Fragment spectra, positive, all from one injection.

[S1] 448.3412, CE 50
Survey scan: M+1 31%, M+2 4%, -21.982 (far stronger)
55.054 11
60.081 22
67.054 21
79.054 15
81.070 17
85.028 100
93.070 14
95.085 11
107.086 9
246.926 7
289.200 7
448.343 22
Composition C27H46NO4+; not identified further. Likely class: Fatty Acyls. (p = 1.00). Elutes at 0.9 min.
Peak formulas, by exact mass: m/z 55.054 C4H7+ | m/z 60.081 C3H10N+ | m/z 67.054 C5H7+ | m/z 79.054 C6H7+ | m/z 81.070 C6H9+ | m/z 85.028 C4H5O2+ | m/z 93.070 C7H9+ | m/z 95.085 C7H11+ | m/z 107.086 C8H11+ | m/z 448.343 C27H46NO4+ (precursor)

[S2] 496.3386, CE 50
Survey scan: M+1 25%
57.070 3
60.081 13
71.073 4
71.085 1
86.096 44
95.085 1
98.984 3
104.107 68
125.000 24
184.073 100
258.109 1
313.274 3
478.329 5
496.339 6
lysophosphatidylcholine; LPC 16:0; C24H50NO7P; [M+H]+. Elutes at 0.9 min.
Peak formulas, by exact mass: m/z 60.081 C3H10N+ | m/z 86.096 C5H12N+ | m/z 104.107 C5H14NO+ | m/z 125.000 C2H6O4P+ | m/z 184.073 C5H15NO4P+ | m/z 478.329 C24H49NO6P+ | m/z 496.339 C24H51NO7P+ (precursor)

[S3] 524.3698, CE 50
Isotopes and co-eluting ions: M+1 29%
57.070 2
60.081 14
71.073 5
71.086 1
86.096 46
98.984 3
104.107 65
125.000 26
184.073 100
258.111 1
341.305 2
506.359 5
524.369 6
[M+H]+ of LPC 18:0, C26H54NO7P (rule-based lipid annotation). Elutes at 0.9 min.
Peak formulas, by exact mass: m/z 60.081 C3H10N+ | m/z 86.096 C5H12N+ | m/z 104.107 C5H14NO+ | m/z 125.000 C2H6O4P+ | m/z 184.073 C5H15NO4P+ | m/z 506.359 C26H53NO6P+ | m/z 524.369 C26H55NO7P+ (precursor)

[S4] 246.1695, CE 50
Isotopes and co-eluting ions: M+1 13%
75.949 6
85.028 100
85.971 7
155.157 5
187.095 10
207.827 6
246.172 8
Composition C12H24NO4+; not identified further. (p = 0.96). Elutes at 1.0 min.
Peak formulas, by exact mass: m/z 85.028 C4H5O2+ | m/z 246.172 C12H24NO4+ (precursor)

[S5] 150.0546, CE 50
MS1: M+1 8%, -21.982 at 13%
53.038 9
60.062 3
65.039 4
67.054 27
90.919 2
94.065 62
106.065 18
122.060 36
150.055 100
Composition C8H8NO2+; not identified further. Likely class: Pyridines and derivatives. (p = 1.00). Elutes at 1.0 min.
Peak formulas, by exact mass: m/z 53.038 C4H5+ | m/z 65.039 C5H5+ | m/z 67.054 C5H7+ | m/z 94.065 C6H8N+ | m/z 106.065 C7H8N+ | m/z 122.060 C7H8NO+ | m/z 150.055 C8H8NO2+ (precursor)

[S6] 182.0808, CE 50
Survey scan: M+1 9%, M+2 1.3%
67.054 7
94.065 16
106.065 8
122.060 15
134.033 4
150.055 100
Likely formula C9H11NO3 ([M+H]+, ion C9H12NO3+). (p = 0.98). Elutes at 1.0 min.
Peak formulas, by exact mass: m/z 67.054 C5H7+ | m/z 94.065 C6H8N+ | m/z 106.065 C7H8N+ | m/z 122.060 C7H8NO+ | m/z 150.055 C8H8NO2+
Ranked candidates for C9H11NO3 [M+H]+: 0.13 3-hydroxy-5-(methoxymethyl)-2-methylpyridine-4-carbaldehyde, COCc1cnc(C)c(O)c1C=O | 0.07 1-methoxy-6-methyl-1,3-dihydrofuro[3,4-c]pyridin-7-ol, COC1OCc2cnc(C)c(O)c21 | 0.80 other

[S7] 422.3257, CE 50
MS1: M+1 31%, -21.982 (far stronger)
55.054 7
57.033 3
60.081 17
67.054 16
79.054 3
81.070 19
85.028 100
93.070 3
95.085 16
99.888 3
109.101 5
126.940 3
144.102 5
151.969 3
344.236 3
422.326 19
Composition C25H44NO4+; not identified further. (p = 1.00). Elutes at 0.9 min.
Peak formulas, by exact mass: m/z 55.054 C4H7+ | m/z 60.081 C3H10N+ | m/z 67.054 C5H7+ | m/z 81.070 C6H9+ | m/z 85.028 C4H5O2+ | m/z 95.085 C7H11+ | m/z 109.101 C8H13+ | m/z 144.102 C7H14NO2+ | m/z 422.326 C25H44NO4+ (precursor)

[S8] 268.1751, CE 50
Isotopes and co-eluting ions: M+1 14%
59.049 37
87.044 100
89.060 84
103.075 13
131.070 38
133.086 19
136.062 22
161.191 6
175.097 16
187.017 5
Likely formula C11H22O6 ([M+NH4]+, ion C11H26NO6+). (p = 0.97). Elutes at 0.9 min.
Peak formulas, by exact mass: m/z 59.049 C3H7O+ | m/z 87.044 C4H7O2+ | m/z 89.060 C4H9O2+ | m/z 103.075 C5H11O2+ | m/z 131.070 C6H11O3+ | m/z 133.086 C6H13O3+ | m/z 175.097 C8H15O4+
Ranked candidates for C11H22O6 [M+NH4]+: 0.33 COCCOCCOCCOCCOCC=O | 0.06 methyl 3-[2-[2-(2-methoxyethoxy)ethoxy]ethoxy]propanoate, COCCOCCOCCOCCC(=O)OC | 0.61 other

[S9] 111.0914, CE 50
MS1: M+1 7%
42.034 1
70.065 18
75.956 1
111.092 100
Composition C6H11N2+; not identified further. (p = 0.99). Elutes at 1.0 min.
Peak formulas, by exact mass: m/z 42.034 C2H4N+ | m/z 70.065 C4H8N+ | m/z 111.092 C6H11N2+ (precursor)

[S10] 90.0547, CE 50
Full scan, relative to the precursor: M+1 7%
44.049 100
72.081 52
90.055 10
Composition C3H8NO2+; not identified further. Likely class: Carboxylic acids and derivatives. Possibly formed in the source. (p = 1.00). Elutes at 1.0 min.
Peak formulas, by exact mass: m/z 44.049 C2H6N+ | m/z 90.055 C3H8NO2+ (precursor)

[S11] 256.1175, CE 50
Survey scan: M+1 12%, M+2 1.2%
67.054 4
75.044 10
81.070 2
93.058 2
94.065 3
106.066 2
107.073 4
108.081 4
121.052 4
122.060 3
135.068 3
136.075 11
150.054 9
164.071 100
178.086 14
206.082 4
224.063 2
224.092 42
Composition C12H18NO5+; not identified further. (p = 1.00). Elutes at 0.9 min.
Peak formulas, by exact mass: m/z 67.054 C5H7+ | m/z 75.044 C3H7O2+ | m/z 108.081 C7H10N+ | m/z 136.075 C8H10NO+ | m/z 150.054 C8H8NO2+ | m/z 164.071 C9H10NO2+ | m/z 178.086 C10H12NO2+ | m/z 206.082 C11H12NO3+ | m/z 224.092 C11H14NO4+

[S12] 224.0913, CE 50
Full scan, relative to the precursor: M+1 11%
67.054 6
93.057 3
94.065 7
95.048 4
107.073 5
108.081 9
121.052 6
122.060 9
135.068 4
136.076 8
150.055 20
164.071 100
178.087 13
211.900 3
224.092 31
Composition C11H14NO4+; not identified further. (p = 0.99). Elutes at 0.9 min.
Peak formulas, by exact mass: m/z 67.054 C5H7+ | m/z 94.065 C6H8N+ | m/z 108.081 C7H10N+ | m/z 122.060 C7H8NO+ | m/z 136.076 C8H10NO+ | m/z 150.055 C8H8NO2+ | m/z 164.071 C9H10NO2+ | m/z 178.087 C10H12NO2+ | m/z 224.092 C11H14NO4+ (precursor)

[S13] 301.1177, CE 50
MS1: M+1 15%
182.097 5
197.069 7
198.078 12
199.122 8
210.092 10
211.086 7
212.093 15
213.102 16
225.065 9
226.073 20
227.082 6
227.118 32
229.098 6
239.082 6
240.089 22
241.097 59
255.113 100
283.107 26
Composition C16H17N2O4+; not identified further. (p = 1.00). Elutes at 0.9 min.
Peak formulas, by exact mass: m/z 182.097 C13H12N+ | m/z 198.078 C12H10N2O+• | m/z 199.122 C13H15N2+ | m/z 210.092 C14H12NO+ | m/z 211.086 C13H11N2O+ | m/z 213.102 C13H13N2O+ | m/z 225.065 C13H9N2O2+ | m/z 226.073 C13H10N2O2+• | m/z 227.082 C13H11N2O2+ | m/z 227.118 C14H15N2O+ | m/z 229.098 C13H13N2O2+ | m/z 239.082 C14H11N2O2+ | m/z 240.089 C14H12N2O2+• | m/z 241.097 C14H13N2O2+ | m/z 255.113 C15H15N2O2+ | m/z 283.107 C16H15N2O3+

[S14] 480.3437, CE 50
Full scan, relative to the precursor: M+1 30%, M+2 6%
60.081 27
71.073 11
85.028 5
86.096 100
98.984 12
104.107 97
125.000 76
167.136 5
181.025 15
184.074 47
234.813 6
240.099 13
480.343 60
Composition C24H51NO6P+; not identified further. (p = 1.00). Elutes at 0.9 min.
Peak formulas, by exact mass: m/z 60.081 C3H10N+ | m/z 85.028 C4H5O2+ | m/z 86.096 C5H12N+ | m/z 98.984 H4O4P+ | m/z 104.107 C5H14NO+ | m/z 125.000 C2H6O4P+ | m/z 181.025 C5H10O5P+ | m/z 184.074 C5H15NO4P+ | m/z 240.099 C8H19NO5P+ | m/z 480.343 C24H51NO6P+ (precursor)

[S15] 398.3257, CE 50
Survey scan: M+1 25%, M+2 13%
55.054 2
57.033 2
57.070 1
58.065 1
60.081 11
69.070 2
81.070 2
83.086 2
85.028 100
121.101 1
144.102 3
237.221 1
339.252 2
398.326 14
acylcarnitine; CAR 16:1; C23H43NO4; [M+H]+. Elutes at 0.9 min.
Peak formulas, by exact mass: m/z 60.081 C3H10N+ | m/z 85.028 C4H5O2+ | m/z 398.326 C23H44NO4+ (precursor)

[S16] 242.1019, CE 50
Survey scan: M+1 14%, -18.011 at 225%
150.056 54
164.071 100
Composition C11H16NO5+; not identified further. (p = 0.97). Elutes at 0.9 min.
Peak formulas, by exact mass: m/z 164.071 C9H10NO2+

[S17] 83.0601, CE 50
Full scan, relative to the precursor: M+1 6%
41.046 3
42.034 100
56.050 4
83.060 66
Composition C4H7N2+; not identified further. (p = 0.98). Elutes at 1.0 min.
Peak formulas, by exact mass: m/z 42.034 C2H4N+ | m/z 83.060 C4H7N2+ (precursor)

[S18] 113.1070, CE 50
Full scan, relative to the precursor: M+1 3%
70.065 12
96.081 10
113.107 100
Composition C6H13N2+; not identified further. (p = 1.00). Elutes at 1.0 min.
Peak formulas, by exact mass: m/z 70.065 C4H8N+ | m/z 96.081 C6H10N+ | m/z 113.107 C6H13N2+ (precursor)
Ranked candidates for C6H12N2 [M+H]+: 0.06 2,4,5-trimethyl-2,3-dihydro-1H-imidazole, CC1=C(C)NC(C)N1 | 0.06 5,6-dimethyl-1,2,3,6-tetrahydropyrazine, CC1=NCCNC1C | 0.06 1,2,3,6,7,8-hexahydro-1,4-diazocine, C1=NCCNCCC1 | 0.03 1-[(2R)-pyrrolidin-2-yl]ethanimine, CC(=N)C1CCCN1 | 0.79 other

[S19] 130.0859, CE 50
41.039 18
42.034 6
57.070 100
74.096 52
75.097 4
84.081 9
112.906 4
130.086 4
Likely formula C6H11NO2 ([M+H]+, ion C6H12NO2+). (p = 0.92). Elutes at 1.0 min.
Peak formulas, by exact mass: m/z 41.039 C3H5+ | m/z 42.034 C2H4N+ | m/z 57.070 C4H9+ | m/z 74.096 C4H12N+ | m/z 84.081 C5H10N+ | m/z 130.086 C6H12NO2+ (precursor)
Ranked candidates for C6H11NO2 [M+H]+: 0.36 Pipecolic acid, O=C(O)C1CCCCN1 | 0.04 N-(2-methylpropyl)-2-oxoacetamide, CC(C)CNC(=O)C=O | 0.60 other

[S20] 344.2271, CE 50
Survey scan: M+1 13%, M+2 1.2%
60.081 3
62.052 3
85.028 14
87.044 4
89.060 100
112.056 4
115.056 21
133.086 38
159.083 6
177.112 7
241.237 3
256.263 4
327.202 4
Best structure, with high confidence: heptaethylene glycol, OCCOCCOCCOCCOCCOCCOCCO (C14H30O8, [M+NH4]+). Likely class: Organooxygen compounds. (p = 0.91). Elutes at 0.9 min.
Peak formulas, by exact mass: m/z 85.028 C4H5O2+ | m/z 89.060 C4H9O2+ (piece *CCOCCO) | m/z 133.086 C6H13O3+ (piece *CCOCCOCCO) | m/z 177.112 C8H17O4+ (piece *CCOCCOCCOCCO)
Ranked candidates for C14H30O8 [M+NH4]+: 0.91 heptaethylene glycol, OCCOCCOCCOCCOCCOCCOCCO | 0.09 other

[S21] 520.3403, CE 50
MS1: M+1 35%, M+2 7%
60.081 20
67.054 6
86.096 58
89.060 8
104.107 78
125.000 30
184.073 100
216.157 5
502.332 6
LPC 18:2, C26H50NO7P, [M+H]+; lysophosphatidylcholine by its class-specific fragments. The chain is known only by its carbons and double bonds. Elutes at 0.9 min.
Peak formulas, by exact mass: m/z 60.081 C3H10N+ | m/z 67.054 C5H7+ | m/z 86.096 C5H12N+ | m/z 104.107 C5H14NO+ | m/z 125.000 C2H6O4P+ | m/z 184.073 C5H15NO4P+

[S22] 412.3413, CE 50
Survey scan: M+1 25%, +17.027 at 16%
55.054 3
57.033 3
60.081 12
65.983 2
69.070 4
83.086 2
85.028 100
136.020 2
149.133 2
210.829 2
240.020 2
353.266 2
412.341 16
[M+H]+ of CAR 17:1, C24H45NO4 (rule-based lipid annotation). Elutes at 0.9 min.
Peak formulas, by exact mass: m/z 60.081 C3H10N+ | m/z 69.070 C5H9+ | m/z 85.028 C4H5O2+ | m/z 412.341 C24H46NO4+ (precursor)

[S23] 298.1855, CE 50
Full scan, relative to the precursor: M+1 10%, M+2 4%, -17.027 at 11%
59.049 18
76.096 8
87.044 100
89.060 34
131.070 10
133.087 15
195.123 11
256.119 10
Likely formula C12H24O7 ([M+NH4]+, ion C12H28NO7+). (p = 0.93). Elutes at 0.9 min.
Peak formulas, by exact mass: m/z 59.049 C3H7O+ | m/z 87.044 C4H7O2+ | m/z 89.060 C4H9O2+ | m/z 131.070 C6H11O3+ | m/z 133.087 C6H13O3+ | m/z 195.123 C8H19O5+
Ranked candidates for C12H24O7 [M+NH4]+: 0.18 O=CCOCCOCCOCCOCCOCCO | 0.06 1,4,7,10,13,16-hexaoxacyclooctadecan-2-ol, OC1COCCOCCOCCOCCOCCO1 | 0.76 other

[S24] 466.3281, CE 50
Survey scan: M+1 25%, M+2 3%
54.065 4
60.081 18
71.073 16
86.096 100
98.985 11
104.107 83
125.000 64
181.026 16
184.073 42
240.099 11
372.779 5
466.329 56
Lipid LPC O-15:1 (C23H48NO6P, [M+H]+); chains and positions are not fixed. (p = 0.99). Elutes at 0.9 min.
Peak formulas, by exact mass: m/z 60.081 C3H10N+ | m/z 86.096 C5H12N+ | m/z 98.985 H4O4P+ | m/z 104.107 C5H14NO+ | m/z 125.000 C2H6O4P+ | m/z 181.026 C5H10O5P+ | m/z 184.073 C5H15NO4P+ | m/z 240.099 C8H19NO5P+ | m/z 466.329 C23H49NO6P+ (precursor)

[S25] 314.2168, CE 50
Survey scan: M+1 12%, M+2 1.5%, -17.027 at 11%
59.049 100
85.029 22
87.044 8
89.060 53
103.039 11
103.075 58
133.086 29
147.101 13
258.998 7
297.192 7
Likely formula C13H28O7 ([M+NH4]+, ion C13H32NO7+). Likely class: Organooxygen compounds. (p = 0.99). Elutes at 0.9 min.
Peak formulas, by exact mass: m/z 59.049 C3H7O+ | m/z 85.029 C4H5O2+ | m/z 87.044 C4H7O2+ | m/z 89.060 C4H9O2+ | m/z 103.039 C4H7O3+ | m/z 103.075 C5H11O2+ | m/z 133.086 C6H13O3+ | m/z 147.101 C7H15O3+
Ranked candidates for C13H28O7 [M+NH4]+: 0.43 hexaethylene glycol monomethyl ether, COCCOCCOCCOCCOCCOCCO | 0.05 COCCOCCOCCOCCOCC(OC)OC (in silico) | 0.52 other

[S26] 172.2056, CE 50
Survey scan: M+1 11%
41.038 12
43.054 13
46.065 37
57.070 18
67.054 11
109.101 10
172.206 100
Likely formula C11H25N ([M+H]+, ion C11H26N+). (p = 0.94). Elutes at 0.9 min.
Peak formulas, by exact mass: m/z 41.038 C3H5+ | m/z 43.054 C3H7+ | m/z 46.065 C2H8N+ | m/z 57.070 C4H9+ | m/z 172.206 C11H26N+ (precursor)
Ranked candidates for C11H25N [M+H]+: 0.46 N,N-dimethylnonan-1-amine, CCCCCCCCCN(C)C | 0.54 other

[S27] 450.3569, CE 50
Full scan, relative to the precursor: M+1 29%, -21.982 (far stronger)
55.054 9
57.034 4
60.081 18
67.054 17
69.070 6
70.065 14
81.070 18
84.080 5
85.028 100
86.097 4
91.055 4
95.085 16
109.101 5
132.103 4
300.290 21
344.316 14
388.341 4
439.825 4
Composition C27H48NO4+; not identified further. Likely class: Fatty Acyls. (p = 1.00). Elutes at 0.9 min.
Peak formulas, by exact mass: m/z 55.054 C4H7+ | m/z 57.034 C3H5O+ | m/z 60.081 C3H10N+ | m/z 67.054 C5H7+ | m/z 69.070 C5H9+ | m/z 70.065 C4H8N+ | m/z 81.070 C6H9+ | m/z 84.080 C5H10N+ | m/z 85.028 C4H5O2+ | m/z 95.085 C7H11+ | m/z 109.101 C8H13+ | m/z 300.290 C18H38NO2+ | m/z 344.316 C20H42NO3+

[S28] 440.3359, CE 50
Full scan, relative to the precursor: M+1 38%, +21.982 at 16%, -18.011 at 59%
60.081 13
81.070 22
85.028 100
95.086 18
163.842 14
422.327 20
Fragments are those of a acylcarnitine. Mass fits CAR 18:2;O, C25H45NO5, as [M+H]+. Elutes at 0.9 min.
Peak formulas, by exact mass: m/z 60.081 C3H10N+ | m/z 81.070 C6H9+ | m/z 85.028 C4H5O2+ | m/z 95.086 C7H11+ | m/z 422.327 C25H44NO4+

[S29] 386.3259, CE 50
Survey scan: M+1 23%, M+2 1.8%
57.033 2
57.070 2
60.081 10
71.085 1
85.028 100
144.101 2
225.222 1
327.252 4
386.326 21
[M+H]+ of CAR 15:0, C22H43NO4 (rule-based lipid annotation). Elutes at 0.9 min.
Peak formulas, by exact mass: m/z 60.081 C3H10N+ | m/z 85.028 C4H5O2+ | m/z 386.326 C22H44NO4+ (precursor)

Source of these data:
Species: Homo sapiens (uninfected)
MS platform: Thermo Orbitrap Exploris 240
Material: red blood cells
Time: 12 h
Treatment: vehicle (DMSO)
Health: uninfected
Sample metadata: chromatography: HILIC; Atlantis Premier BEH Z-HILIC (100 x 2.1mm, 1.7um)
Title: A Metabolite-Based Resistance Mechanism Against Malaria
